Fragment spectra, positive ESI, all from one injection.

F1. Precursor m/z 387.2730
178.1203[0.189] C9H17NNaO+,196.1319[0.027],205.1311[1.000] C10H18N2NaO+,206.1350[0.106]
Annotation?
Composition C20H36N4NaO2+; not identified further. Eluted at 4.1 min.

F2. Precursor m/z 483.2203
121.1012[0.026] C9H13+,177.1637[0.036] C13H21+,271.0436[0.028] C11H11O8+,289.0539[0.090] C9H14NaO9+,379.2091[0.027] C19H32NaO6+,397.2207[0.079],398.2224[0.020],413.1848[0.076],
414.1888[0.028],439.2301[0.363] C21H36NaO8+ (loss of CO2),440.2327[0.090],455.1964[0.021],481.2060[0.022],483.2207[1.000] C22H36NaO10+ precursor
What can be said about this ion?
C22H36NaO10+; most likely C22H36O10 as [M+Na]+. No structure assigned. Eluted at 4.2 min.

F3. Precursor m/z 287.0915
171.0789[0.130],175.0762[0.147] C11H11O2+,184.0528[0.204],185.0613[0.157],199.0750[0.443] C13H11O2+ (loss of C3H4O3),201.0561[0.128],212.0464[0.135] C13H8O3+•,213.0530[0.146],
227.0705[1.000] C14H11O3+ (loss of C2H4O2),228.0757[0.241],244.0738[0.316] C14H12O4+•,255.0655[0.182] C15H11O4+ (loss of CH4O),259.0981[0.156],287.0900[0.142] C16H15O5+ precursor
What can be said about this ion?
Composition C16H15O5+; not identified further. Eluted at 4.2 min.

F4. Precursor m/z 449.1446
199.0752[0.054] C13H11O2+,227.0703[0.330] C14H11O3+,228.0744[0.071],229.0858[0.030],244.0733[0.074],255.0647[0.148] C15H11O4+,256.0708[0.039],257.0798[0.032],
259.0960[0.317] C15H15O4+,260.0999[0.067],271.0601[0.185] C15H11O5+,272.0652[0.045],287.0920[1.000] C16H15O5+,288.0947[0.170]
What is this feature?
Composition C22H25O10+; not identified further. Eluted at 4.3 min.

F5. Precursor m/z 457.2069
107.0855[0.110] C8H11+,109.1010[0.089] C8H13+,121.1004[0.093] C9H13+,133.1008[1.000] C10H13+,134.1046[0.143],135.0808[0.154] C9H11O+,135.1174[0.105] C10H15+,137.0959[0.832] C9H13O+,
138.0999[0.084],149.1321[0.201] C11H17+,173.1333[0.111] C13H17+,191.1427[0.506] C13H19O+,192.1460[0.086],193.1588[0.070] C13H21O+
What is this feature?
Composition C22H33O10+; not identified further. Class: Fatty Acyls. Eluted at 4.3 min.

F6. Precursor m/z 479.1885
133.0994[0.168],137.0965[0.107] C9H13O+,175.1461[0.118],231.1342[0.136],271.0449[0.085] C11H11O8+,289.0521[0.164] C9H14NaO9+,393.1858[0.263],394.1915[0.083],
395.2039[0.148] C19H32NaO7+ (loss of C3O3),409.1535[0.086],435.1987[0.804] C21H32NaO8+ (loss of CO2),436.1996[0.130],437.2151[0.527],479.1888[1.000] C22H32NaO10+ precursor
Best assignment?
C22H32NaO10+; most likely C22H32O10 as [M+Na]+. No structure assigned. Eluted at 4.3 min.
Ranked candidates for C22H32O10 [M+Na]+: CC1=CC(=O)CC(C)(C)C1C=CC(C)OC1OC(COC(=O)CC(=O)O)C(O)C(O)C1O (in silico) 0.19; none of these 0.81

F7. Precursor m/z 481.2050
233.1503[0.153] C13H22NaO2+,271.0428[0.065] C9H12NaO8+,377.1967[0.041] C21H29O6+,395.2039[0.351] C19H32NaO7+ (loss of C3H2O3),396.2096[0.075],411.1689[0.154],412.1702[0.053],419.2056[0.051],
435.2003[0.039] C21H32NaO8+ (loss of CH2O2),437.2147[0.702] C21H34NaO8+ (loss of CO2),438.2188[0.175],453.1757[0.042],479.1827[0.034],481.2037[1.000] C22H34NaO10+ precursor
What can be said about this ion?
C22H34NaO10+; most likely C22H34O10 as [M+Na]+. No structure assigned. Eluted at 4.4 min.

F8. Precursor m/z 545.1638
151.0756[0.052] C9H11O2+,271.0437[0.103] C11H11O8+,275.1277[0.042] C16H19O4+,296.0999[0.072],297.1108[0.211] C18H17O4+,349.0922[0.070] C17H17O8+,459.1642[0.225],460.1703[0.059],
501.0901[0.056],501.1745[0.751] C24H30NaO10+ (loss of CO2),502.1701[0.159],503.1733[0.048],543.3042[0.091],545.1606[1.000] C25H30NaO12+ precursor
Identity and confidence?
Composition C25H30NaO12+; not identified further. Eluted at 4.7 min.

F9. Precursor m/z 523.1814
127.0400[0.112],137.0590[0.690] C8H9O2+,151.0750[1.000] C9H11O2+,152.0787[0.124],175.0753[0.367] C11H11O2+,193.0877[0.087],217.0851[0.088] C13H13O3+,275.1279[0.175] C16H19O4+,
299.1273[0.350] C18H19O4+,300.1309[0.073],317.1398[0.078],341.1394[0.142] C20H21O5+,365.1388[0.091] C22H21O5+,383.1461[0.144]
What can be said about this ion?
C25H31O12+; most likely C25H30O12 as [M+H]+. No structure assigned. Eluted at 4.7 min.

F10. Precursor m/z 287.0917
171.0808[0.123] C12H11O+,175.0755[0.200] C11H11O2+,184.0515[0.226] C12H8O2+•,185.0595[0.075] C12H9O2+,199.0756[0.640] C13H11O2+ (loss of C3H4O3),201.0560[0.083],212.0464[0.137] C13H8O3+•,213.0553[0.157] C13H9O3+ (loss of C3H6O2),
227.0705[1.000] C14H11O3+ (loss of C2H4O2),228.0762[0.230],229.0493[0.136] C13H9O4+ (loss of C3H6O),244.0729[0.430] C14H12O4+•,259.0964[0.238] C15H15O4+ (loss of CO),287.0918[0.176] C16H15O5+ precursor
Identity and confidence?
Composition C16H15O5+; not identified further. Eluted at 5.1 min.

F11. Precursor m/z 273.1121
147.0440[0.064] C9H7O2+,153.0696[0.133] C12H9+,181.0658[0.207],182.0720[0.145] C13H10O+•,195.0806[0.083] C14H11O+ (loss of C2H6O3),198.0678[0.320] C13H10O2+•,199.0733[0.072],213.0914[0.348] C14H13O2+ (loss of C2H4O2),
226.0599[0.065],227.0707[0.067] C14H11O3+ (loss of C2H6O),241.0862[1.000] C15H13O3+ (loss of CH4O),242.0903[0.202],257.0805[0.083] C15H13O4+ (loss of CH4),273.1122[0.073] C16H17O4+ precursor
Annotation?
C16H17O4+; most likely C16H16O4 as [M+H]+. No structure assigned. Class: Phenanthrenes and derivatives. Eluted at 5.3 min.

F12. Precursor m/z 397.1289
163.0371[0.083],165.0184[0.116] C8H5O4+,299.0538[1.000] C16H11O6+ (loss of C6H10O),300.0598[0.222],311.1551[0.051]
Annotation?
Composition C22H21O7+; not identified further. Eluted at 5.7 min.
Ranked candidates for C22H20O7 [M+H]+: CCOC(=O)c1ccc(Oc2coc3cc(OC(=O)C(C)C)ccc3c2=O)cc1 0.11; none of these 0.89

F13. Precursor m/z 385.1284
298.0460[0.059],313.0718[0.374] C17H13O6+ (loss of C4H8O),314.0762[0.091],325.0711[0.082] C18H13O6+ (loss of C3H8O),334.0792[0.060],337.0733[0.046],338.0791[0.049],349.1103[0.069],
352.0947[0.410] C20H16O6+•,353.0973[0.082],367.1182[1.000] C21H19O6+ (loss of H2O),368.1215[0.242],369.1224[0.048],385.1286[0.324] C21H21O7+ precursor
What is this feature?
C21H21O7+; most likely C21H20O7 as [M+H]+. No structure assigned. Class: Isoflavonoids. Eluted at 5.7 min.

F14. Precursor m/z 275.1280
137.0616[0.043],161.0589[0.050] C10H9O2+,163.0389[0.051] C9H7O3+,174.0678[0.562] C11H10O2+•,175.0742[0.083] C11H11O2+,203.0732[0.034],205.0482[0.036],211.0748[0.055] C14H11O2+ (loss of C2H8O2),
218.0558[0.056],219.0645[0.032] C12H11O4+ (loss of C4H8),231.1353[0.048],239.1051[0.053],257.1162[0.137] C16H17O3+ (loss of H2O),275.1292[1.000] C16H19O4+ precursor
What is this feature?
Composition C16H19O4+; not identified further. Eluted at 5.9 min.

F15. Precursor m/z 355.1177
165.0183[0.126] C8H5O4+,183.0304[0.026],299.0551[1.000] C16H11O6+ (loss of C4H8),300.0584[0.147],301.0604[0.025]
Which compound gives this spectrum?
C20H19O6+; most likely C20H18O6 as [M+H]+. No structure assigned. Class: Isoflavonoids. Eluted at 6.1 min.
Ranked candidates for C20H18O6 [M+H]+: Luteone, CC(C)=CCc1c(O)cc2occ(-c3ccc(O)cc3O)c(=O)c2c1O 0.35; Artocarpesin, CC(C)=CCc1c(O)cc2oc(-c3ccc(O)cc3O)cc(=O)c2c1O 0.04; none of these 0.61

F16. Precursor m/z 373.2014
173.0961[0.027],219.1019[0.198] C13H15O3+,233.0821[0.034],233.1178[0.161] C14H17O3+,234.1212[0.027],257.1176[0.026],297.1486[0.051] C19H21O3+ (loss of C3H8O2),313.1800[1.000] C20H25O3+ (loss of C2H4O2),
314.1838[0.195],327.1960[0.049] C21H27O3+ (loss of CH2O2),337.1801[0.391] C22H25O3+ (loss of 2 H2O),338.1837[0.087],355.1905[0.467] C22H27O4+ (loss of H2O),356.1944[0.094]
Best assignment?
Composition C22H29O5+; not identified further. Eluted at 6.5 min.

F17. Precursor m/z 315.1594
149.0609[0.464],199.0717[0.106],213.0903[0.255] C14H13O2+,219.1029[0.239],226.0627[0.119] C14H10O3+•,227.1068[0.097] C15H15O2+ (loss of C4H8O2),241.0856[0.504] C15H13O3+ (loss of C4H10O),242.0887[0.102],
254.0956[0.141],255.1007[0.103] C16H15O3+ (loss of C3H8O),269.1547[0.174],279.1401[0.105],297.1487[1.000] C19H21O3+ (loss of H2O),298.1553[0.125] C19H22O3+•
What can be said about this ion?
Composition C19H23O4+; not identified further. Eluted at 6.5 min.
Ranked candidates for C19H22O4 [M+H]+: Neocryptotanshinone, CC(CO)C1=C(O)c2ccc3c(c2C(=O)C1=O)CCCC3(C)C 0.20; none of these 0.80

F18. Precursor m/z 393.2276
207.1020[0.195] C12H15O3+,219.1016[0.259] C13H15O3+,233.1166[0.068] C14H17O3+,257.1182[0.053],287.1646[0.048] C18H23O3+,297.1487[0.063] C19H21O3+ (loss of C3H12O3),299.1642[0.117] C19H23O3+ (loss of C3H10O3),313.1805[0.073] C20H25O3+ (loss of C2H8O3),
339.1961[0.605] C22H27O3+ (loss of 3 H2O),340.1998[0.135],357.2061[1.000] C22H29O4+ (loss of 2 H2O),358.2088[0.224],375.2178[0.253] C22H31O5+ (loss of H2O),376.2208[0.059]
Identity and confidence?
Composition C22H33O6+; not identified further. Eluted at 6.6 min.

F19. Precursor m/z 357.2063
207.0993[0.083],219.1016[1.000] C13H15O3+,220.1049[0.079],233.0815[0.135] C13H13O4+,233.1183[0.035],251.0919[0.081],261.1482[0.048] C16H21O3+ (loss of C6H8O),273.1490[0.029],
285.1523[0.030],301.1450[0.064],313.1807[0.051],339.1980[0.061],341.2110[0.098],357.2064[0.268] C22H29O4+ precursor
What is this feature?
Level 3: related to the [M+H-H2O]+ ion of Cannabigerolic acid, CCCCCc1cc(O)c(CC=C(C)CCC=C(C)C)c(O)c1C(=O)O, with +O -H2 (+13.9793 Da). (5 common, 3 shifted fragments) Ion formula C22H29O4+. The link is tentative. May be an in-source fragment of F18. Eluted at 6.6 min.

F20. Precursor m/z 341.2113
105.0309[0.064],161.0588[0.045] C10H9O2+,219.0647[0.045],219.1015[1.000] C13H15O3+,220.1046[0.127],233.1227[0.052],261.1479[0.045] C16H21O3+ (loss of C6H8),283.0580[0.132],
285.1476[0.062] C18H21O3+ (loss of C4H8),341.2113[0.085] C22H29O3+ precursor
Identity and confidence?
Composition C22H29O3+; not identified further. Class: Benzene and substituted derivatives. Eluted at 6.6 min.
Ranked candidates for C22H30O4 [M+H-H2O]+: Cannabidiolic acid, C=C(C)C1CCC(C)=CC1c1c(O)cc(CCCCC)c(C(=O)O)c1O 0.30; delta(9)-Tetrahydrocannabinolic acid, CCCCCc1cc2c(c(O)c1C(=O)O)C1C=C(C)CCC1C(C)(C)O2 0.20; none of these 0.50

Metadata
Source given for the study: food metagenome
Acquired on: maXis
Extract: ethanol-water
Material: food
Method: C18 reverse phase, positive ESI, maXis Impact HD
Dataset: GFOP - Food - Plate1-26;28
